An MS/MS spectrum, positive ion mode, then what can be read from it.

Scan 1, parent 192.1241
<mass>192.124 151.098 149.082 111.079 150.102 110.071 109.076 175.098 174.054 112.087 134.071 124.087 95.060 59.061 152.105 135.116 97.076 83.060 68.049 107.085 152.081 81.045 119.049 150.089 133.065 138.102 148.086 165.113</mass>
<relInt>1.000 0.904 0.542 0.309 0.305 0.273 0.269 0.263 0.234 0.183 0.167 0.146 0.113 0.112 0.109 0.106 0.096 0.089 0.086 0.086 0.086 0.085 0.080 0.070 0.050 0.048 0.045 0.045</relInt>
<ann>"C9H14N5+ precursor" "C7H11N4+ (loss of C2H3N)" "C7H9N4+ (loss of C2H5N)" "" "C8H12N3+ (loss of CH2N2)" "C5H8N3+ (loss of C4H6N2)" "C6H9N2+ (loss of C3H5N3)" "C9H11N4+ (loss of NH3)" "" "C5H10N3+ (loss of C4H4N2)" "C7H8N3+ (loss of C2H6N2)" "C6H10N3+ (loss of C3H4N2)" "C5H7N2+ (loss of C4H7N3)" "C2H7N2+" "C7H12N4+•" "" "C5H9N2+ (loss of C4H5N3)" "C4H7N2+" "C4H6N+" "" "" "C4H5N2+" "" "" "" "C7H12N3+ (loss of C2H2N2)" "C8H10N3+ (loss of CH4N2)" "C8H13N4+ (loss of HCN)"</ann>
Result: Ion formula probably C9H14N5+. Observed at 634 s.

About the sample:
Instrument: Q Exactive
Study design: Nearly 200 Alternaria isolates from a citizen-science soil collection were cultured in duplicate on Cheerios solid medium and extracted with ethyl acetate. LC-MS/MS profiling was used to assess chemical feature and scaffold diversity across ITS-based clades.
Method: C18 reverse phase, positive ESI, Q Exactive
Run type: pooled QC
Project: Chemical and Genetic Fungal Diversity
Tags: LCMS, ALTERNARIA
MassIVE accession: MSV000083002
